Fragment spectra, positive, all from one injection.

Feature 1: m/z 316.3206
55.053:702[C4H7+] 56.011:300 56.047:125 57.049:330 57.069:999[C4H9+] 58.071:103 70.064:741[C4H8N+] 71.066:289 71.083:145 93.058:49
What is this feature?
The ion is C19H42NO2+. Confidence 1.00. Observed at 2.3 min.

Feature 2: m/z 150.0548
50.015:313 51.022:999[C4H3+ (loss of C4H5NO2)] 52.024:107 52.999:62 54.033:105[C3H4N+ (loss of C5H4O2)] 65.036:102 78.029:55
Annotation?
Likely formula C8H7NO2 ([M+H]+, ion C8H8NO2+). Confidence 0.97. Observed at 1.7 min.

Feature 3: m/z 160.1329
54.033:37 55.053:123[C4H7+] 56.049:361[C3H6N+] 59.050:115[C3H7O+] 63.015:221 70.065:999[C4H8N+ (loss of C4H10O2)] 71.060:83 71.072:201 72.075:83
What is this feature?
The ion is C8H18NO2+. Confidence 1.00. Observed at 1.7 min.

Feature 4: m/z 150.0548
50.015:446 51.023:999[C4H3+ (loss of C4H5NO2)] 52.023:182 54.033:195[C3H4N+ (loss of C5H4O2)] 55.037:73 93.059:97
Identity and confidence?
Likely formula C8H7NO2 ([M+H]+, ion C8H8NO2+). Confidence 0.96. Observed at 1.6 min.

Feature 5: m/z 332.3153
51.022:117[C4H3+] 55.055:209[C4H7+] 56.049:999[C3H6N+] 57.070:980[C4H9+] 68.051:127[C4H6N+] 74.059:315[C3H8NO+] 78.032:47 88.074:517[C4H10NO+] 118.066:50 118.088:80 218.084:63 221.082:45 228.082:83 244.098:47
Identity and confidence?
The ion is C19H42NO3+. Confidence 0.96. Observed at 2.4 min.
Candidates for C19H41NO3 [M+H]+, with the chance of each: 13% CCCCCCCCCCCCCCC[N+]([O-])(CCO)CCO (in silico); 4% 2-[3-dodecoxypropyl(2-hydroxyethyl)amino]ethanol, CCCCCCCCCCCCOCCCN(CCO)CCO; 3% CCCCCCCCCCCCCCOCN(CCO)CCO (in silico); 80% something else

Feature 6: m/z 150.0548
51.022:999[C4H3+ (loss of C4H5NO2)] 52.029:35 53.024:85 53.037:98[C4H5+ (loss of C4H3NO2)] 54.033:333[C3H4N+ (loss of C5H4O2)] 74.013:38 78.039:40
What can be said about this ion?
The ion is C8H8NO2+. Confidence 1.00. Observed at 1.7 min.

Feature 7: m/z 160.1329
50.015:256 51.023:714[C4H3+] 53.036:98 54.034:86[C3H4N+] 55.041:487 56.049:999[C3H6N+] 70.066:748[C4H8N+ (loss of C4H10O2)] 71.069:408 72.077:128 77.037:166[C6H5+ (loss of C2H13NO2)]
Annotation?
The ion is C8H18NO2+. Confidence 1.00. Observed at 1.7 min.

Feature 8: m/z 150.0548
50.014:383 51.023:999[C4H3+ (loss of C4H5NO2)] 52.024:162 53.003:98[C3HO+ (loss of C5H7NO)] 54.034:88[C3H4N+ (loss of C5H4O2)] 65.037:101[C5H5+ (loss of C3H3NO2)] 66.047:218 94.038:84
What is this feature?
The ion is C8H8NO2+. Confidence 1.00. Observed at 1.6 min.

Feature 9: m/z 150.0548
50.014:88 51.022:999[C4H3+ (loss of C4H5NO2)] 52.025:265 54.032:295 64.026:43 65.037:184[C5H5+ (loss of C3H3NO2)] 66.042:78 74.014:127 77.037:65[C6H5+ (loss of C2H3NO2)]
What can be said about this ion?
The ion is C8H8NO2+. Confidence 1.00. Observed at 2.0 min.

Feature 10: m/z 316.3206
55.053:437[C4H7+] 57.071:550[C4H9+] 69.067:110 70.065:999[C4H8N+] 71.084:83[C5H11+] 74.058:127[C3H8NO+] 91.051:73 117.035:38
Identity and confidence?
The ion is C19H42NO2+. Confidence 1.00. Observed at 2.4 min.

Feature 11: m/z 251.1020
51.023:293[C4H3+] 54.034:160[C3H4N+] 65.039:74[C5H5+] 67.053:131[C5H7+] 77.038:999[C6H5+] 78.041:94 93.055:68[C3H9O3+] 94.063:34 95.048:63[C6H7O+]
Annotation?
Likely formula C12H14N2O4 ([M+H]+, ion C12H15N2O4+). Confidence 0.73. Observed at 1.7 min.

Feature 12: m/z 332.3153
54.035:118[C3H4N+] 55.053:279[C4H7+] 56.050:999[C3H6N+] 57.069:366[C4H9+] 58.066:99[C3H8N+] 60.040:101 70.064:75[C4H8N+] 74.058:109 84.079:70[C5H10N+] 86.060:88[C4H8NO+] 88.076:673[C4H10NO+] 91.054:261[C7H7+] 118.081:153 275.748:150
Best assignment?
The ion is C19H42NO3+. Likely class: Organonitrogen compounds. Confidence 0.96. Observed at 2.4 min.
Candidates for C19H41NO3 [M+H]+, with the chance of each: 13% CCCCCCCCCCCCCCC[N+]([O-])(CCO)CCO (in silico); 4% 2-[3-dodecoxypropyl(2-hydroxyethyl)amino]ethanol, CCCCCCCCCCCCOCCCN(CCO)CCO; 3% CCCCCCCCCCCCCCOCN(CCO)CCO (in silico); 80% something else

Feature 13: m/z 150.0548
50.014:186 51.023:999[C4H3+ (loss of C4H5NO2)] 52.029:54 54.034:514[C3H4N+ (loss of C5H4O2)] 65.035:96 67.055:115[C5H7+ (loss of C3HNO2)]
Identity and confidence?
The ion is C8H8NO2+. Confidence 1.00. Observed at 1.6 min.

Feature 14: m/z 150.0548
50.014:223 51.022:999[C4H3+ (loss of C4H5NO2)] 52.017:87[C3H2N+ (loss of C5H6O2)] 52.025:93 53.001:37 54.034:152[C3H4N+ (loss of C5H4O2)] 65.036:72 66.031:45 77.036:80 78.032:45
Best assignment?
The ion is C8H8NO2+. Confidence 1.00. Observed at 1.7 min.

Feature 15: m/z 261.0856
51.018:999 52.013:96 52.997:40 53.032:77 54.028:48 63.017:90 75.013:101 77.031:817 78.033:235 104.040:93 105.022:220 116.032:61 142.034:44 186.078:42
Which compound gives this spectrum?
Unassigned. Observed at 2.0 min.

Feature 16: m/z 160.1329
51.024:70[C4H3+] 55.040:283 56.049:323[C3H6N+] 57.058:39 58.029:51[C2H4NO+] 70.065:999[C4H8N+ (loss of C4H10O2)] 71.071:305
Best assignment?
The ion is C8H18NO2+. Confidence 1.00. Observed at 1.7 min.

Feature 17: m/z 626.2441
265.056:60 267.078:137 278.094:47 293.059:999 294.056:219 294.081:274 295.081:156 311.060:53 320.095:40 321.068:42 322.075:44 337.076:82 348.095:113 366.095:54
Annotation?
No annotation. Observed at 1.9 min.

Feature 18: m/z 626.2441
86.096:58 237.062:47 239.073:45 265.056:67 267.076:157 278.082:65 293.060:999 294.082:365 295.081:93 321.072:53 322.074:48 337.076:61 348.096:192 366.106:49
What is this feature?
Unknown. Observed at 1.9 min.

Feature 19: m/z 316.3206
55.041:169 55.053:467[C4H7+] 56.049:173[C3H6N+] 57.069:999[C4H9+] 58.064:225[C3H8N+] 60.045:72[C2H6NO+] 70.066:414[C4H8N+] 88.078:132 106.090:81
Annotation?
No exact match. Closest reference: 2,2'-(Tetradecylimino)diethanol, CCCCCCCCCCCCCCN(CCO)CCO ([M+H]+ 302.3054), shifted by +14.0157 (+CH2). That gives C19H41NO2 ([M+H]+). The formula is firmer than the structure. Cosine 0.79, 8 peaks. Observed at 2.4 min.

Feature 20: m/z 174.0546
50.012:107 51.022:999[C4H3+] 52.017:286[C3H2N+] 53.001:33 53.038:99[C4H5+] 61.006:263 62.014:39 63.025:45 65.039:56[C5H5+] 74.015:43 75.020:104 77.020:52 77.036:35 80.049:33
Annotation?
Ion formula probably C10H8NO2+. Another ion of the same compound would help confirm this. Confidence 0.56. Observed at 1.8 min.

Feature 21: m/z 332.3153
56.049:798[C3H6N+] 57.070:765[C4H9+] 58.064:208[C3H8N+] 60.042:65 71.088:149 72.081:74[C4H10N+] 74.055:63 77.036:174 86.094:131 88.075:999[C4H10NO+] 89.076:124 118.082:54 120.043:43 204.080:46
What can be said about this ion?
The ion is C19H42NO3+. Likely class: Organonitrogen compounds. Confidence 0.96. Observed at 2.4 min.
Candidates for C19H41NO3 [M+H]+, with the chance of each: 13% CCCCCCCCCCCCCCC[N+]([O-])(CCO)CCO (in silico); 4% 2-[3-dodecoxypropyl(2-hydroxyethyl)amino]ethanol, CCCCCCCCCCCCOCCCN(CCO)CCO; 3% CCCCCCCCCCCCCCOCN(CCO)CCO (in silico); 80% something else

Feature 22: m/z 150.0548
50.014:73 51.023:999[C4H3+ (loss of C4H5NO2)] 52.998:114 53.037:155 54.033:226[C3H4N+ (loss of C5H4O2)] 74.016:45 92.048:85[C6H6N+ (loss of C2H2O2)] 93.058:61
What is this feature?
The ion is C8H8NO2+. Confidence 1.00. Observed at 1.6 min.

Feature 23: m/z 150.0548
50.016:214 51.022:999[C4H3+ (loss of C4H5NO2)] 52.019:45 52.026:88 53.040:107[C4H5+ (loss of C4H3NO2)] 54.033:416[C3H4N+ (loss of C5H4O2)] 63.020:61 65.038:148[C5H5+ (loss of C3H3NO2)] 92.047:62
Annotation?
The ion is C8H8NO2+. Confidence 1.00. Observed at 1.6 min.

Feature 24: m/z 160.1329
50.014:49 51.022:145[C4H3+] 53.040:66[C4H5+] 54.036:31 55.042:91 56.048:317[C3H6N+] 70.065:999[C4H8N+ (loss of C4H10O2)] 71.070:290 86.092:34
Identity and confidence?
The ion is C8H18NO2+. Confidence 1.00. Observed at 1.7 min.

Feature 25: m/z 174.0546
50.015:377 51.022:999[C4H3+] 52.017:154[C3H2N+] 53.002:45[C3HO+] 53.030:91 53.038:52[C4H5+] 65.036:83 76.016:33 76.029:85 77.024:64 78.029:64 104.049:37 113.037:37
Which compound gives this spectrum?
The ion is best explained as C10H8NO2+. Observed at 1.8 min.

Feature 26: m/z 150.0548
50.016:348 51.024:999[C4H3+ (loss of C4H5NO2)] 52.026:63 53.002:65[C3HO+ (loss of C5H7NO)] 53.039:55[C4H5+ (loss of C4H3NO2)] 54.035:219[C3H4N+ (loss of C5H4O2)] 65.025:42 65.042:48 69.034:31 74.013:32 77.039:82[C6H5+ (loss of C2H3NO2)] 93.043:37
Best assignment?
The ion is C8H8NO2+. Confidence 1.00. Observed at 1.6 min.

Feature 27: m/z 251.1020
51.023:369[C4H3+] 52.028:56 54.033:175[C3H4N+] 65.037:132[C5H5+] 67.053:182[C5H7+] 68.048:89[C4H6N+] 77.038:999[C6H5+] 78.041:151 81.052:34 93.061:61 94.062:68 95.047:52[C6H7O+]
What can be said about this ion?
Likely formula C12H14N2O4 ([M+H]+, ion C12H15N2O4+). Confidence 0.72. Observed at 1.7 min.

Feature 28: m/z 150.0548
50.015:126 51.022:999[C4H3+ (loss of C4H5NO2)] 52.028:52 54.034:132[C3H4N+ (loss of C5H4O2)] 66.034:102[C4H4N+ (loss of C4H4O2)] 77.040:73 93.056:56
Best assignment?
The ion is C8H8NO2+. Confidence 1.00. Observed at 1.7 min.

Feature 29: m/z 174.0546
50.015:252 51.023:999[C4H3+] 52.020:107 53.038:67[C4H5+] 61.006:85 62.013:39 66.033:34 75.021:84 76.029:39 77.023:36 90.040:36
Annotation?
Formula only (level 4): ion C10H8NO2+; adduct uncertain. Observed at 1.8 min.

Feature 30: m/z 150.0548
50.015:606 50.950:43 51.022:999[C4H3+ (loss of C4H5NO2)] 53.002:127[C3HO+ (loss of C5H7NO)] 54.033:464[C3H4N+ (loss of C5H4O2)] 63.016:290 65.040:265 66.042:129 76.027:99
Annotation?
Likely formula C8H7NO2 ([M+H]+, ion C8H8NO2+). Confidence 0.94. Observed at 1.6 min.

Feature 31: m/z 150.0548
50.014:139 51.022:999[C4H3+ (loss of C4H5NO2)] 52.026:305 54.034:370[C3H4N+ (loss of C5H4O2)] 67.041:97 74.014:218 75.008:113 92.045:73
Best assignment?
Likely formula C8H7NO2 ([M+H]+, ion C8H8NO2+). Confidence 0.94. Observed at 1.6 min.

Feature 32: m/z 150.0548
50.017:83 51.023:999[C4H3+ (loss of C4H5NO2)] 54.033:201[C3H4N+ (loss of C5H4O2)] 68.047:37 75.022:39 77.038:132[C6H5+ (loss of C2H3NO2)]
Annotation?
The ion is C8H8NO2+. Confidence 1.00. Observed at 1.6 min.

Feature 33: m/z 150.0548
50.014:320 51.023:999[C4H3+ (loss of C4H5NO2)] 52.026:259 54.034:199[C3H4N+ (loss of C5H4O2)] 66.034:36 67.047:82 77.038:178[C6H5+ (loss of C2H3NO2)]
What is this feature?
The ion is C8H8NO2+. Confidence 1.00. Observed at 1.6 min.

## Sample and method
Species: Antarctic bacteria
MS platform: Agilent QTOF
Preparation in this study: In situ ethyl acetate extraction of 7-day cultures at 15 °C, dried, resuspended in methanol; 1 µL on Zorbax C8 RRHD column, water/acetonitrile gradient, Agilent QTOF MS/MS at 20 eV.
This injection: medium: IMA
Project: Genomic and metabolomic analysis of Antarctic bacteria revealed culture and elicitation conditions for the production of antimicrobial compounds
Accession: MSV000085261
